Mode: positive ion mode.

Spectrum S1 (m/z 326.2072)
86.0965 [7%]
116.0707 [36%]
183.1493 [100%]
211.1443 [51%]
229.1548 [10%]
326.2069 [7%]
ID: Ion C16H28N3O4+, likely [M+H]+ of C16H27N3O4; structure open. (p = 1.00). RT 98 s.
Assigned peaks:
  326.2069 precursor
  229.1548 C11H21N2O3+
  211.1443 C11H19N2O2+
  183.1493 C10H19N2O+
  116.0707 C5H10NO2+
  86.0965 C5H12N+
Chance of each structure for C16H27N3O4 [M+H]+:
  Pro-Ile-Pro, CCC(C)C(NC(=O)C1CCCN1)C(=O)N1CCCC1C(=O)O (47%)
  Pro-Leu-Pro, CC(C)CC(NC(=O)C1CCCN1)C(=O)N1CCCC1C(=O)O (14%)
  none of these (39%)

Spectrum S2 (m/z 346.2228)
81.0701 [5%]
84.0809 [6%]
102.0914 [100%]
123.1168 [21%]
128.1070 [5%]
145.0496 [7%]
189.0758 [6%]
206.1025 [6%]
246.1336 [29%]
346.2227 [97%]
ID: Ion C17H32NO6+, likely [M+H]+ of C17H31NO6; structure open. (p = 0.97). RT 39 s.
Assigned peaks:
  346.2227 precursor
  246.1336 C11H20NO5+
  206.1025 C8H16NO5+
  189.0758 C8H13O5+
  145.0496 C6H9O4+
  128.1070 C7H14NO+
  123.1168 C9H15+
  102.0914 C5H12NO+
  84.0809 C5H10N+
  81.0701 C6H9+
Chance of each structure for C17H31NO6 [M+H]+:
  CC1(C)CC(O)CC(C)(C)N1CCOC(=O)CCC(=O)OCCO (in silico) (16%)
  COC(=O)CC(OCCN1C(C)(C)CC(O)CC1(C)C)C(=O)OC (3%)
  none of these (81%)

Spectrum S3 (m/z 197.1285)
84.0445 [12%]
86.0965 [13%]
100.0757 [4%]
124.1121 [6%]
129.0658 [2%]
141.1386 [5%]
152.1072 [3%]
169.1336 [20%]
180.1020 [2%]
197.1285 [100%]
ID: The ion is C10H17N2O2+. (p = 1.00). RT 78 s.
Assigned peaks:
  197.1285 precursor
  180.1020 C10H14NO2+
  169.1336 C9H17N2O+
  152.1072 C9H14NO+
  141.1386 C8H17N2+
  129.0658 C5H9N2O2+
  124.1121 C8H14N+
  100.0757 C5H10NO+
  86.0965 C5H12N+
  84.0445 C4H6NO+

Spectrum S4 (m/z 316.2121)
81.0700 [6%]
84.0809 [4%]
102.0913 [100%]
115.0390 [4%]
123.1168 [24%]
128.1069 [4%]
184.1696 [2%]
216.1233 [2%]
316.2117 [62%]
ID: Ion C16H30NO5+, likely [M+H]+ of C16H29NO5; structure open. (p = 0.91). RT 104 s.
Assigned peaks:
  316.2117 precursor
  123.1168 C9H15+
  115.0390 C5H7O3+
  102.0913 C5H12NO+
  84.0809 C5H10N+
  81.0700 C6H9+
Chance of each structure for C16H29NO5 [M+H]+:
  COC(=O)CCC(=O)OCCN1C(C)(C)CC(O)CC1(C)C (11%)
  CC1(C)CC(OC(=O)CCCC(=O)O)CC(C)(C)N1CCO (in silico) (3%)
  COC(=O)CCC(=O)OC1CC(C)(C)N(CCO)C(C)(C)C1 (in silico) (3%)
  none of these (83%)

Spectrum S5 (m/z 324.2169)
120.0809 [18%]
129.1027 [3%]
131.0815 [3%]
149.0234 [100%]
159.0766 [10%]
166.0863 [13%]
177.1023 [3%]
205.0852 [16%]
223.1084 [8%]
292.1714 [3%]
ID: The ion is C18H30NO4+. (p = 0.93). RT 80 s.
Assigned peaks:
  166.0863 C9H12NO2+
  149.0234 C8H5O3+
  120.0809 C8H10N+

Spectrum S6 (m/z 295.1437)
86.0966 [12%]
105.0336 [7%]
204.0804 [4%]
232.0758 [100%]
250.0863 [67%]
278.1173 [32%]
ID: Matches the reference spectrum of Ethyl 2-cyano-3,3-diphenylacrylate. Formula C18H15NO2, ion [M+NH4]+, structure CCOC(=O)C(C#N)=C(c1ccccc1)c1ccccc1. Isomers are not excluded. RT 61 s.
Assigned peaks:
  278.1173 C18H16NO2+
  250.0863 C16H12NO2+
  232.0758 C16H10NO+ (*C(=O)C(C#N)=C(c1ccccc1)c1ccccc1)
  204.0804 C15H10N+ (*C(C#N)=C(c1ccccc1)c1ccccc1)
  105.0336 C7H5O+

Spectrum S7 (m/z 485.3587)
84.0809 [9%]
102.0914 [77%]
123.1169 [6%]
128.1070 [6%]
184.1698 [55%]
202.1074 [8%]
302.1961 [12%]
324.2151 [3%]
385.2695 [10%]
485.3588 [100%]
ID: Ion C26H49N2O6+, likely [M+H]+ of C26H48N2O6; structure open. (p = 0.99). RT 60 s.
Assigned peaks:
  485.3588 precursor
  385.2695 C20H37N2O5+
  302.1961 C15H28NO5+
  202.1074 C9H16NO4+
  184.1698 C11H22NO+
  128.1070 C7H14NO+
  123.1169 C9H15+
  102.0914 C5H12NO+
  84.0809 C5H10N+
Chance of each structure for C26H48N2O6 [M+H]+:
  CC1(C)CC(OC(=O)CCC(=O)OC2CC(C)(C)N(CCO)C(C)(C)C2)CC(C)(C)N1CCO (49%)
  CCON1C(C)(C)CC(OC(=O)CCC(=O)OC2CC(C)(C)N(OCC)C(C)(C)C2)CC1(C)C (5%)
  none of these (46%)

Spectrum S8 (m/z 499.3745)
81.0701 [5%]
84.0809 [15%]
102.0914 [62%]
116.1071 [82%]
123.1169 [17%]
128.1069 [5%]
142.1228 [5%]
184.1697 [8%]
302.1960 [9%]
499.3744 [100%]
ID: Ion C27H51N2O6+, likely [M+H]+ of C27H50N2O6; structure open. (p = 0.96). RT 104 s.
Assigned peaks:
  499.3744 precursor
  302.1960 C15H28NO5+
  184.1697 C11H22NO+
  142.1228 C8H16NO+
  128.1069 C7H14NO+
  123.1169 C9H15+
  116.1071 C6H14NO+
  102.0914 C5H12NO+
  84.0809 C5H10N+
  81.0701 C6H9+

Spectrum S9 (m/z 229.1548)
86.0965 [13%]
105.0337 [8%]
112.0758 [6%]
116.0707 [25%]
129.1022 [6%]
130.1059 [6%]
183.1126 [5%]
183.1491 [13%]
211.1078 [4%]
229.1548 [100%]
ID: Ion C11H21N2O3+, likely [M+H]+ of C11H20N2O3; structure open. (p = 0.96). RT 37 s.
Assigned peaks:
  229.1548 precursor
  183.1491 C10H19N2O+
  183.1126 C9H15N2O2+
  129.1022 C6H13N2O+
  116.0707 C5H10NO2+
  112.0758 C6H10NO+
  105.0337 C7H5O+
  86.0965 C5H12N+
Chance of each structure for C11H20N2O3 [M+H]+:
  Leucylproline, CC(C)CC(N)C(=O)N1CCCC1C(=O)O (5%)
  Pro-ile, CCC(C)C(NC(=O)C1CCCN1)C(=O)O (4%)
  H-Ile-Pro-OH, CCC(C)C(N)C(=O)N1CCCC1C(=O)O (4%)
  none of these (87%)

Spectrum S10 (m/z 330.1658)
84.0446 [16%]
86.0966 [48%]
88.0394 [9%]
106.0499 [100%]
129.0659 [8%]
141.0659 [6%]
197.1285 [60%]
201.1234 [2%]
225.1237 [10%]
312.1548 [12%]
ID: The ion is C14H24N3O6+. (p = 1.00). RT 69 s.
Assigned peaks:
  312.1548 C14H22N3O5+
  225.1237 C11H17N2O3+
  197.1285 C10H17N2O2+
  141.0659 C6H9N2O2+
  129.0659 C5H9N2O2+
  106.0499 C3H8NO3+
  88.0394 C3H6NO2+
  86.0966 C5H12N+
  84.0446 C4H6NO+
Chance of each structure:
  Glu-Leu-Ser, CC(C)CC(NC(=O)C(N)CCC(=O)O)C(=O)NC(CO)C(=O)O as [M+H-H2O]+ (12%)
  CC(C)CC(NC(=O)C1CCC(=O)N1)C(=O)NC(CO)C(=O)O as [M+H]+ (in silico) (7%)
  Glu-Ile-Ser, CCC(C)C(NC(=O)C(N)CCC(=O)O)C(=O)NC(CO)C(=O)O as [M+H-H2O]+ (4%)
  none of these (77%)

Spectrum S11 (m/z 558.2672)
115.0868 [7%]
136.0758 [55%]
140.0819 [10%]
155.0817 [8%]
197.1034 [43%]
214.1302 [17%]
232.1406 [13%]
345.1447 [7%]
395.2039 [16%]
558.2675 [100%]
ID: Ion C26H36N7O7+, likely [M+H]+ of C26H35N7O7; structure open. (p = 1.00). RT 59 s.
Assigned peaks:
  558.2675 precursor
  395.2039 C17H27N6O5+
  345.1447 C18H21N2O5+
  232.1406 C8H18N5O3+
  214.1302 C8H16N5O2+
  197.1034 C8H13N4O2+
  155.0817 C7H11N2O2+
  140.0819 C6H10N3O+
  136.0758 C8H10NO+
  115.0868 C5H11N2O+
Chance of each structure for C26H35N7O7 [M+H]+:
  N=C(N)NCCCC(NC(=O)CN)C(=O)NC(Cc1ccc(O)cc1)C(=O)NC(Cc1ccc(O)cc1)C(=O)O (in silico) (13%)
  none of these (87%)

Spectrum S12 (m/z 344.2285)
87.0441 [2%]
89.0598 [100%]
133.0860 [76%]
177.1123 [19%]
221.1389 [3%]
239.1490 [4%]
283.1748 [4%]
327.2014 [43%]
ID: heptaethylene glycol, OCCOCCOCCOCCOCCOCCOCCO; C14H30O8, [M+NH4]+. No standard was run. (p = 0.96). RT 105 s.
Assigned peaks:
  327.2014 C14H31O8+
  177.1123 C8H17O4+ (*CCOCCOCCOCCO)
  133.0860 C6H13O3+ (*CCOCCOCCO)
  89.0598 C4H9O2+ (*CCOCCO)
Chance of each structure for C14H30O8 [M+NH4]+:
  heptaethylene glycol, OCCOCCOCCOCCOCCOCCOCCO (96%)
  none of these (4%)

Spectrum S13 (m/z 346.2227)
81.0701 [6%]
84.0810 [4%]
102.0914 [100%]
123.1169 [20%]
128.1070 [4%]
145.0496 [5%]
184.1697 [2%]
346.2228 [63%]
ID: Ion C17H32NO6+, likely [M+H]+ of C17H31NO6; structure open. (p = 0.99). RT 60 s.
Assigned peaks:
  346.2228 precursor
  145.0496 C6H9O4+
  123.1169 C9H15+
  102.0914 C5H12NO+
  84.0810 C5H10N+
  81.0701 C6H9+
Chance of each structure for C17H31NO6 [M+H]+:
  CC1(C)CC(OC(=O)CCC(=O)OCCO)CC(C)(C)N1CCO (in silico) (16%)
  CC1(C)CC(OCCOC(=O)CCC(=O)O)CC(C)(C)N1CCO (in silico) (5%)
  none of these (79%)

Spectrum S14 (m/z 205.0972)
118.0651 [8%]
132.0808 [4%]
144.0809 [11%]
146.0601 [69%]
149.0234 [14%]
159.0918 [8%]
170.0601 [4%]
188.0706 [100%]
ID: Putatively Tryptophan (C11H12N2O2, [M+H]+): c12ccccc1[nH]cc2CC(N)C(=O)O The isomer O=C(O)CNCc1c[nH]c2ccccc12 fits about as well. RT 51 s.
Assigned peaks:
  188.0706 C11H10NO2+
  170.0601 C11H8NO+
  159.0918 C10H11N2+
  146.0601 C9H8NO+
  144.0809 C10H10N+
  132.0808 C9H10N+
  118.0651 C8H8N+

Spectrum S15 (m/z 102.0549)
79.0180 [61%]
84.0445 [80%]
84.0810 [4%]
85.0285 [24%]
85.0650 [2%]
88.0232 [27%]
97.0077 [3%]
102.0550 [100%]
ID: Ion C4H8NO2+, likely [M+H]+ of C4H7NO2; structure open. (p = 0.99). RT 81 s.
Assigned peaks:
  102.0550 precursor
  85.0285 C4H5O2+
  84.0445 C4H6NO+
Chance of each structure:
  .gamma.-Amino-.beta.-hydroxybutyric acid, NCC(O)CC(=O)O as [M+H-H2O]+ (19%)
  4-aminobut-2-enoic acid, NCC=CC(=O)O as [M+H]+ (4%)
  3-iminobutanoic acid, CC(=N)CC(=O)O as [M+H]+ (3%)
  none of these (74%)

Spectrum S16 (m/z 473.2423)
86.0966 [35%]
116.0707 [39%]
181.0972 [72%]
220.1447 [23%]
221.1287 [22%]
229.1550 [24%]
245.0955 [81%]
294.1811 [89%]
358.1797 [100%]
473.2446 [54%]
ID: Ion C21H37N4O6S+, likely [M+H]+ of C21H36N4O6S; structure open. (p = 0.97). RT 108 s.
Assigned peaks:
  473.2446 precursor
  358.1797 C16H28N3O4S+
  294.1811 C15H24N3O3+
  229.1550 C11H21N2O3+
  221.1287 C12H17N2O2+
  220.1447 C12H18N3O+
  181.0972 C9H13N2O2+
  116.0707 C5H10NO2+
  86.0966 C5H12N+
Chance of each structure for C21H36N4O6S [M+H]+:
  CC(C)CC(NC(=O)C1CCCN1C(=O)C(N)CCS(C)=O)C(=O)N1CCCC1C(=O)O (in silico) (15%)
  CCC(C)C(NC(=O)C1CCCN1C(=O)C(N)CCS(C)=O)C(=O)N1CCCC1C(=O)O (in silico) (5%)
  none of these (80%)

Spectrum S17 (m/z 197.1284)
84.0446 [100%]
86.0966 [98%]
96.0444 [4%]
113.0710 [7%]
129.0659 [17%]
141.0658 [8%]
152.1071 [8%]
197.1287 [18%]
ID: The ion is C10H17N2O2+. (p = 0.93). RT 110 s.
Assigned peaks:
  197.1287 precursor
  152.1071 C9H14NO+
  141.0658 C6H9N2O2+
  129.0659 C5H9N2O2+
  113.0710 C5H9N2O+
  96.0444 C5H6NO+
  86.0966 C5H12N+
  84.0446 C4H6NO+

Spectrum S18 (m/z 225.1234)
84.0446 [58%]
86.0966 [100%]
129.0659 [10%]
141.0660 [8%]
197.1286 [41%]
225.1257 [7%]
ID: The ion is C11H17N2O3+. Likely class: Carboxylic acids and derivatives. (p = 1.00). RT 73 s.
Assigned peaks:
  225.1257 precursor
  197.1286 C10H17N2O2+
  141.0660 C6H9N2O2+
  129.0659 C5H9N2O2+
  86.0966 C5H12N+
  84.0446 C4H6NO+

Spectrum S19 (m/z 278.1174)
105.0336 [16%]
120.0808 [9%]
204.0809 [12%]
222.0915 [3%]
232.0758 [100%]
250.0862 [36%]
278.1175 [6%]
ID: [M+H]+ of Ethyl 2-cyano-3,3-diphenylacrylate (C18H15NO2); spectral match. CCOC(=O)C(C#N)=C(c1ccccc1)c1ccccc1 Regioisomers cannot be ruled out by MS2. RT 65 s.
Assigned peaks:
  278.1175 precursor
  250.0862 C16H12NO2+
  232.0758 C16H10NO+
  222.0915 C15H12NO+
  204.0809 C15H10N+ (*C(C#N)=C(c1ccccc1)c1ccccc1)
  105.0336 C7H5O+

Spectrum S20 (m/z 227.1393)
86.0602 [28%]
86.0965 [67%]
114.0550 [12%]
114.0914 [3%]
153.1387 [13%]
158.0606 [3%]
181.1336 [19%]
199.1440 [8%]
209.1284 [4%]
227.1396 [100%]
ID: Ion C11H19N2O3+, likely [M+H]+ of C11H18N2O3; structure open. (p = 0.98). RT 95 s.
Assigned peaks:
  227.1396 precursor
  209.1284 C11H17N2O2+
  199.1440 C10H19N2O2+
  181.1336 C10H17N2O+
  153.1387 C9H17N2+
  114.0550 C5H8NO2+
  86.0965 C5H12N+
  86.0602 C4H8NO+
Chance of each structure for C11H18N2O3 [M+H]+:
  CC(C)CC1NC(=O)C2C(O)CCN2C1=O (27%)
  cyclo(L-Leu-L-4-Hyp), CC(C)CC1NC(=O)C2CC(O)CN2C1=O (12%)
  cyclo(2-Hydroxy-Pro-Leu), CC(C)CC1NC(=O)C2(O)CCCN2C1=O (9%)
  CCC(C)C1NC(=O)C2C(O)CCN2C1=O (6%)
  CC(C)CC1N=C(O)C2CCC(O)N2C1=O (6%)
  none of these (40%)

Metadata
Organism: Homo sapiens
Acquired on: Q Exactive
Clinical group: no disease reported
Material: tooth powder
Method: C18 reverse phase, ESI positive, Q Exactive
Extract: methanol-water (1:1)
Dataset: phase2 1000 teeth
Accession: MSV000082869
